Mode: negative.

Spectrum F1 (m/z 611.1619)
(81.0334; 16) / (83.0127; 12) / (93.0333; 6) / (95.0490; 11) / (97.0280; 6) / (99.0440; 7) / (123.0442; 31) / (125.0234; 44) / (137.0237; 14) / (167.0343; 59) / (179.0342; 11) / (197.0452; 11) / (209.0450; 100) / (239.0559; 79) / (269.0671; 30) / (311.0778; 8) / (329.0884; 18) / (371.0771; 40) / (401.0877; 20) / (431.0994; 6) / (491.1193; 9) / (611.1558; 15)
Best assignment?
Likely formula C27H32O16 ([M-H]-, ion C27H31O16-). Energy setting: 27.5.

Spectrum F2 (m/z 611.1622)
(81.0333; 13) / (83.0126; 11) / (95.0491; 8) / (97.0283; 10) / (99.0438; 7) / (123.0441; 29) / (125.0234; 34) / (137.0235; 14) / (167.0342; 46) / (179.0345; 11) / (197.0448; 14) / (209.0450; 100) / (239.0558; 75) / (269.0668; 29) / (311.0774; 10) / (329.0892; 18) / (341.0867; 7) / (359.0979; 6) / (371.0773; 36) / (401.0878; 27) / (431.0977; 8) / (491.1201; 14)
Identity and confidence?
Likely formula C27H32O16 ([M-H]-, ion C27H31O16-). Energy setting: 27.5.

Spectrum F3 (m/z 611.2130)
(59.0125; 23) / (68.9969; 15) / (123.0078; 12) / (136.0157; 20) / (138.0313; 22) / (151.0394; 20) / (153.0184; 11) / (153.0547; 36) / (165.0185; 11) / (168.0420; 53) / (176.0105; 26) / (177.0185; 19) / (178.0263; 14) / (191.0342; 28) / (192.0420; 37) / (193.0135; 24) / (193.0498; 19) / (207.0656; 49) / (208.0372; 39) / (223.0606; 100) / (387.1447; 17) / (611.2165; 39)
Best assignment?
Likely formula C32H36O12 ([M-H]-, ion C32H35O12-). Energy setting: 27.5.

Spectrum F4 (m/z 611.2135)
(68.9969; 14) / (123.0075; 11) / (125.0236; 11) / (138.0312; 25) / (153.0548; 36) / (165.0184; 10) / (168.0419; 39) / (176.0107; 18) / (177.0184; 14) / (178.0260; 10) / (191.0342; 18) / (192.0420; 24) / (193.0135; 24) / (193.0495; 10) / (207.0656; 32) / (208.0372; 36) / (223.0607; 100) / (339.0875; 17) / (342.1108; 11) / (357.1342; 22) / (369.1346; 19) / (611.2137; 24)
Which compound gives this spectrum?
Likely formula C32H36O12 ([M-H]-, ion C32H35O12-). Energy setting: 27.5.

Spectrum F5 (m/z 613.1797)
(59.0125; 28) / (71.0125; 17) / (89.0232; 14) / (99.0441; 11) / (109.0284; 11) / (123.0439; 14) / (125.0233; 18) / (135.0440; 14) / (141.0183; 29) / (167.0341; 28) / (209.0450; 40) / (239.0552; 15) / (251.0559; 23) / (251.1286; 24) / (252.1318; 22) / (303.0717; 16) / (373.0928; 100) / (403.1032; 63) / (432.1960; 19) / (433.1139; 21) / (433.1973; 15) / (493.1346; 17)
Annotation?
Likely formula C27H34O16 ([M-H]-, ion C27H33O16-). Energy setting: 27.5.
Chance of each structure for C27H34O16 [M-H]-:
O=C(CCc1ccc(O)c(O)c1)c1c(O)c(C2OC(CO)C(O)C(O)C2O)c(O)c(C2OC(CO)C(O)C(O)C2O)c1O (in silico), p=0.15
OCC1OC(c2c(O)c3c(c(C4OC(CO)C(O)C(O)C4O)c2O)OC(c2ccc(O)c(O)c2)C(O)C3)C(O)C(O)C1O, p=0.06
other, p=0.79

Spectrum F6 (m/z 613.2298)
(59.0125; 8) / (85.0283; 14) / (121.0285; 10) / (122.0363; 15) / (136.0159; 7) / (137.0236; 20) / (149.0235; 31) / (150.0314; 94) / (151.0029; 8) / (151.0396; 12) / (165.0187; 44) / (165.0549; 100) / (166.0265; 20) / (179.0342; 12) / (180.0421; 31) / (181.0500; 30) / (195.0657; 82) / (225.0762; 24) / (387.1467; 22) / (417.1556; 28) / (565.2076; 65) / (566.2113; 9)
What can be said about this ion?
Composition C32H37O12-; not identified further. Energy setting: 27.5.

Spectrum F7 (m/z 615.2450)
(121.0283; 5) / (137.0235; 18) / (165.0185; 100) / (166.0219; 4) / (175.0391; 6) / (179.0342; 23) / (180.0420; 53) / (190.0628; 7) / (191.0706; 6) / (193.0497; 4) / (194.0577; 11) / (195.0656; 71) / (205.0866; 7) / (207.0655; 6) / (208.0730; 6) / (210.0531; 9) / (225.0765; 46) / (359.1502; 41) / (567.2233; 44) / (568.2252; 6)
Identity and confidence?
Main product ions: 567.2233 C31H35O10-, 225.0765 C11H13O5-, 195.0656 C10H11O4-, 165.0185 C8H5O4-. Likely formula C32H40O12 ([M-H]-, ion C32H39O12-). Energy setting: 27.5.
Chance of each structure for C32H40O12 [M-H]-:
COc1cc(C(O)C(CO)Oc2c(OC)cc(C3Oc4c(OC)cc(CCCO)cc4C3CO)cc2OC)cc(OC)c1O (in silico), p=0.14
other, p=0.86

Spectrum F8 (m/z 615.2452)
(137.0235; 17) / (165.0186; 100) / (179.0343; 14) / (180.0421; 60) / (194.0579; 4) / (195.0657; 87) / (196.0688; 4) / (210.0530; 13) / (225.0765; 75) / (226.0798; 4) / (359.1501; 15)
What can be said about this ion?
Likely formula C32H40O12 ([M-H]-, ion C32H39O12-). Energy setting: 27.5.
Chance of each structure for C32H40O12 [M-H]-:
COc1cc(C(O)C(CO)Oc2c(OC)cc(C3Oc4c(OC)cc(CCCO)cc4C3CO)cc2OC)cc(OC)c1O (in silico), p=0.14
other, p=0.86

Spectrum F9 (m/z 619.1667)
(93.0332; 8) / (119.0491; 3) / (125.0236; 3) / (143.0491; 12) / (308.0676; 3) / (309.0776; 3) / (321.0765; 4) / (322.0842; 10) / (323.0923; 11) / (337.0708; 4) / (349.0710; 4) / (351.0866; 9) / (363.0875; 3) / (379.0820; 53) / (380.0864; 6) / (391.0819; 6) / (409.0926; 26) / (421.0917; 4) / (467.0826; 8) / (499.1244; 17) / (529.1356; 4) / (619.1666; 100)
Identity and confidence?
Fragments: 499.1244 C25H23O11-, 409.0926 C22H17O8-, 379.0820 C21H15O7-, 323.0923 C19H15O5-. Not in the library, but it fragments like Vicenin 2 (O=c1cc(-c2ccc(O)cc2)oc2c(C3OC(CO)C(O)C(O)C3O)c(O)c(C3OC(CO)C(O)C(O)C3O)c(O)c12) offset by +26.0157 = +C2H2. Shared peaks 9, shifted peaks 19. Formula C29H32O15, [M-H]-. The formula is firmer than the structure. Energy setting: 27.5.

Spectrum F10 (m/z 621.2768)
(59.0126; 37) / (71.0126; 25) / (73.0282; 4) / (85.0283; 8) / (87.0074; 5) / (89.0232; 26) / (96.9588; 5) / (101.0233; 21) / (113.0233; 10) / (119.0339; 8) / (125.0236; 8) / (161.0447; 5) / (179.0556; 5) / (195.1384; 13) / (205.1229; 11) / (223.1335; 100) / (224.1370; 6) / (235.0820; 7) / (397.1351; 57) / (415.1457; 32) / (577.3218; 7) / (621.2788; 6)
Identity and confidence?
Fragments: 397.1351 C15H25O12-, 223.1335 C13H19O3-. Composition C28H45O15-; not identified further. Energy setting: 27.5.

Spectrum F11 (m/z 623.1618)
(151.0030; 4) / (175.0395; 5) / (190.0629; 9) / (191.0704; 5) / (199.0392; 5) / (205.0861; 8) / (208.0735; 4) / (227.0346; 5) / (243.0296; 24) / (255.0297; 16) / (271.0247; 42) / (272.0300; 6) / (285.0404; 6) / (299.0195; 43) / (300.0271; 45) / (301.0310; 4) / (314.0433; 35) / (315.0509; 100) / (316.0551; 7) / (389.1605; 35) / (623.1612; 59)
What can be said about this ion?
Main product ions: 315.0509 C16H11O7-, 285.0404 C15H9O6-, 243.0296 C13H7O5-, 227.0346 C13H7O4-. isorhamnetin-3-O-rutinoside, C28H32O16, [M-H]-, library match (level 2). SMILES COc1cc(-c2oc3cc(O)cc(O)c3c(=O)c2OC2OC(COC3OC(C)C(O)C(O)C3O)C(O)C(O)C2O)ccc1O The isomer COc1cc(-c2oc3cc(O)cc(O)c3c(=O)c2OCC2OC(OC3OC(C)C(O)C(O)C3O)C(O)C(O)C2O)ccc1O fits about as well. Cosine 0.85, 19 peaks. Energy setting: 27.5.

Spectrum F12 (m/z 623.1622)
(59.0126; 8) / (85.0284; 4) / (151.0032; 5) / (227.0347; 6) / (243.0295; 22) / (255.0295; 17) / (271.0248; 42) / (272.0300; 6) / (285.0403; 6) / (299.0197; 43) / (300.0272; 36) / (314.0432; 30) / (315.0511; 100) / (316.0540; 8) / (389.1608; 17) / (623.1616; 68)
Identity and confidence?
[M-H]- of isorhamnetin-3-O-rutinoside (C28H32O16); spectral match. COc1cc(-c2oc3cc(O)cc(O)c3c(=O)c2OC2OC(COC3OC(C)C(O)C(O)C3O)C(O)C(O)C2O)ccc1O The isomer COc1cc(-c2oc3cc(O)cc(O)c3c(=O)c2OCC2OC(OC3OC(C)C(O)C(O)C3O)C(O)C(O)C2O)ccc1O fits about as well. Energy setting: 27.5.

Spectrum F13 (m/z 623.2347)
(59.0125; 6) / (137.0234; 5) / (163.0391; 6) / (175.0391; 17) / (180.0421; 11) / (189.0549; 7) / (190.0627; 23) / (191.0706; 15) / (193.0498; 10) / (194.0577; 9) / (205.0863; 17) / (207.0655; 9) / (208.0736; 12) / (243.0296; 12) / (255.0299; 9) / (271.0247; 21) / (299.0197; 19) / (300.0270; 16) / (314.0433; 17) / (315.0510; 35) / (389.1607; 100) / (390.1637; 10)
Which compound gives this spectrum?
Assigned ions: 389.1607 C21H25O7-, 315.0510 C16H11O7-. Likely formula C30H40O14 ([M-H]-, ion C30H39O14-). Likely class: Lignan glycosides. Energy setting: 27.5.

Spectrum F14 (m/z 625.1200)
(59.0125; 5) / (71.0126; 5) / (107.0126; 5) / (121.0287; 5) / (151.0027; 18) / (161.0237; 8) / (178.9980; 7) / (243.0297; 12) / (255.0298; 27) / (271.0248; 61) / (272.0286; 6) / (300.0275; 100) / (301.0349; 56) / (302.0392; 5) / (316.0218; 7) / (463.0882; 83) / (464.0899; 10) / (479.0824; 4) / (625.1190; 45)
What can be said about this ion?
3-O-beta-(6''-trans-caffeoyl)-galactopyranosyl quercetin, O=C(C=Cc1ccc(O)c(O)c1)OCC1OC(Oc2c(-c3ccc(O)c(O)c3)oc3cc(O)cc(O)c3c2=O)C(O)C(O)C1O or a close isomer (C30H26O15, [M-H]-). Energy setting: 27.5.
Chance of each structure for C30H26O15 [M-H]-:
3-O-beta-(6''-trans-caffeoyl)-galactopyranosyl quercetin, O=C(C=Cc1ccc(O)c(O)c1)OCC1OC(Oc2c(-c3ccc(O)c(O)c3)oc3cc(O)cc(O)c3c2=O)C(O)C(O)C1O, p=0.17
O=C(C=Cc1ccc(O)c(O)c1)OC1C(Oc2c(-c3ccc(O)c(O)c3)oc3cc(O)cc(O)c3c2=O)OC(CO)C(O)C1O, p=0.14
other, p=0.69

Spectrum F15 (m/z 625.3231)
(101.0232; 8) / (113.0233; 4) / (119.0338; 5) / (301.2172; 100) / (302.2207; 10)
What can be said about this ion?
Likely formula C32H50O12 ([M-H]-, ion C32H49O12-). Likely class: Prenol lipids. Energy setting: 27.5.

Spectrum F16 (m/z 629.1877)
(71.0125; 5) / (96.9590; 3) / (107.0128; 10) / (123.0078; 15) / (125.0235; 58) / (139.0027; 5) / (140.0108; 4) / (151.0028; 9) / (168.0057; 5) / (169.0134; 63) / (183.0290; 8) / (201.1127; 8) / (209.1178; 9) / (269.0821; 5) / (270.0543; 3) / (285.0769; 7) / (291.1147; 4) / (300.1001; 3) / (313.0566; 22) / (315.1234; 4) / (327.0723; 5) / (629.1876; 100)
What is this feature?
Fragment formulas: 313.0566 C13H13O9-, 169.0134 C7H5O5-. Composition C31H33O14-; not identified further. Energy setting: 27.5.

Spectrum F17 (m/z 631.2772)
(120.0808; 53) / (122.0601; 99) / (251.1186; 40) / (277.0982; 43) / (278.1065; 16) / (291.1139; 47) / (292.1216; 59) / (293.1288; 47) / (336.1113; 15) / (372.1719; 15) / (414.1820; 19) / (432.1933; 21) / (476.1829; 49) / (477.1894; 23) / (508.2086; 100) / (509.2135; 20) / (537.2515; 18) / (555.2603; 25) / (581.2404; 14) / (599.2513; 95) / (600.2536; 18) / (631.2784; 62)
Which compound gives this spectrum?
Likely formula C34H40N4O8 ([M-H]-, ion C34H39N4O8-). Likely class: Tetrapyrroles and derivatives. Energy setting: 27.5.
Chance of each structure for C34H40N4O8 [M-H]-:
C=CC1=C(C)C(Cc2[nH]c(C3c4[nH]c(CC5NC(=O)C(C)=C5CCO)c(C)c4C(=O)C3C(=O)OC)c(CCC(=O)O)c2C)NC1=O, p=0.08
C=CC1=C(C)C(C(O)c2[nH]c(C3c4[nH]c(CC5NC(=O)C(C)=C5CC)c(C)c4C(=O)C3C(=O)OC)c(CCC(=O)O)c2C)NC1=O (in silico), p=0.03
other, p=0.89

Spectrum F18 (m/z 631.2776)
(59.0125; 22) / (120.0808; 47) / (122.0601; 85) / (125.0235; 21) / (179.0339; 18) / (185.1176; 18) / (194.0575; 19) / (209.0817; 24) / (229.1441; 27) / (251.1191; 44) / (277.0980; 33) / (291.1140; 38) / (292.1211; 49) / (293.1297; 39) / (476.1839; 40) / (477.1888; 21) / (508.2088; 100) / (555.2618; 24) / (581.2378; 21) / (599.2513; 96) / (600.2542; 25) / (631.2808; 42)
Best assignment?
Peaks explained: 599.2513 C33H35N4O7-, 508.2088 C27H30N3O7-, 476.1839 C26H26N3O6-, 251.1191 C16H15N2O-. Likely formula C34H40N4O8 ([M-H]-, ion C34H39N4O8-). Energy setting: 27.5.
Chance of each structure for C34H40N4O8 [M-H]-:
C=CC1=C(C)C(Cc2[nH]c(C3c4[nH]c(CC5NC(=O)C(C)=C5CCO)c(C)c4C(=O)C3C(=O)OC)c(CCC(=O)O)c2C)NC1=O, p=0.08
C=CC1=C(C)C(C(O)c2[nH]c(C3c4[nH]c(CC5NC(=O)C(C)=C5CC)c(C)c4C(=O)C3C(=O)OC)c(CCC(=O)O)c2C)NC1=O (in silico), p=0.03
other, p=0.89

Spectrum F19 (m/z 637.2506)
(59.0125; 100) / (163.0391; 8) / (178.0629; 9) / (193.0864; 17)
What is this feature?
Level 4: C31H33F3N8O4 | [M-H]-. Energy setting: 27.5.

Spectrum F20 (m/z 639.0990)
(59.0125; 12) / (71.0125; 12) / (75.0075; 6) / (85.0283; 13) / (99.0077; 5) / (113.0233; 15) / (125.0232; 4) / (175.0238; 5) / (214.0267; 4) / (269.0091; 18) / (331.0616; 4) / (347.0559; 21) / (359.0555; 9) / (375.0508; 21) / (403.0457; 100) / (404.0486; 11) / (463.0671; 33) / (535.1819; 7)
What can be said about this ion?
Assigned ions: 463.0671 C24H15O10-, 375.0508 C21H11O7-, 359.0555 C21H11O6-, 347.0559 C20H11O6-. Likely formula C30H24O16 ([M-H]-, ion C30H23O16-). Energy setting: 27.5.

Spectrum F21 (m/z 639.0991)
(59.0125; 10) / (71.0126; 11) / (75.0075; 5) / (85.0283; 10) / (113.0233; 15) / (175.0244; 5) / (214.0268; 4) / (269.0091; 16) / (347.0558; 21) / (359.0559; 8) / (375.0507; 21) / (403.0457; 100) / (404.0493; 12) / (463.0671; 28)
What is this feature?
Fragments: 463.0671 C24H15O10-, 375.0507 C21H11O7-, 347.0558 C20H11O6-. Likely formula C30H24O16 ([M-H]-, ion C30H23O16-). Energy setting: 27.5.

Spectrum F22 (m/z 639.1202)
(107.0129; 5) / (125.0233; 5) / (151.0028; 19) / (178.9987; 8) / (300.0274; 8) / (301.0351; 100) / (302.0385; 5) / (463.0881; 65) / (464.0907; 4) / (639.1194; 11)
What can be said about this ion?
Likely formula C27H28O18 ([M-H]-, ion C27H27O18-). Likely class: Flavonoids. Energy setting: 27.5.
Chance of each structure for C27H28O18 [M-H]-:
O=C(O)C1OC(Oc2cc(-c3oc4cc(OC5OC(CO)C(O)C(O)C5O)cc(O)c4c(=O)c3O)ccc2O)C(O)C(O)C1O, p=0.13
other, p=0.87

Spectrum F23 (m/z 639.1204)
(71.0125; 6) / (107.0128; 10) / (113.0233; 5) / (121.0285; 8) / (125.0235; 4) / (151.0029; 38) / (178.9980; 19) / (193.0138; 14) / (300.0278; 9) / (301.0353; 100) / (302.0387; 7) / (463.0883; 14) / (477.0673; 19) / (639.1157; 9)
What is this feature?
Likely formula C27H28O18 ([M-H]-, ion C27H27O18-). Energy setting: 27.5.
Chance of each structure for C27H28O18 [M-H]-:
O=C(O)C1OC(Oc2cc(-c3oc4cc(OC5OC(CO)C(O)C(O)C5O)cc(O)c4c(=O)c3O)ccc2O)C(O)C(O)C1O, p=0.13
other, p=0.87

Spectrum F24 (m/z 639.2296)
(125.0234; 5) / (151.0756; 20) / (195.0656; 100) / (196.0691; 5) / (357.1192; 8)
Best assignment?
Peaks explained: 357.1192 C16H21O9-, 195.0656 C10H11O4-, 151.0756 C9H11O2-. Composition C30H39O15-; not identified further. Energy setting: 27.5.

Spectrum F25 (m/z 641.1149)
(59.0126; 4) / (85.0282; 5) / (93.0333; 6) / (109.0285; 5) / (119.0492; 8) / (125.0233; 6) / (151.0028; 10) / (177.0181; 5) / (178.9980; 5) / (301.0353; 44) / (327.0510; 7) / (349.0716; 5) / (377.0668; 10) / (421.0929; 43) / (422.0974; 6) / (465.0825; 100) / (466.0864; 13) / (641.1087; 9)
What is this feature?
Likely formula C30H26O16 ([M-H]-, ion C30H25O16-). Energy setting: 27.5.

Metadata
Study organism: Indigofera bungeana
Mass spectrometer: Q Exactive
Dataset: Reference metabolome of Indigofera bungeana, several tissues, redundant spectra removed
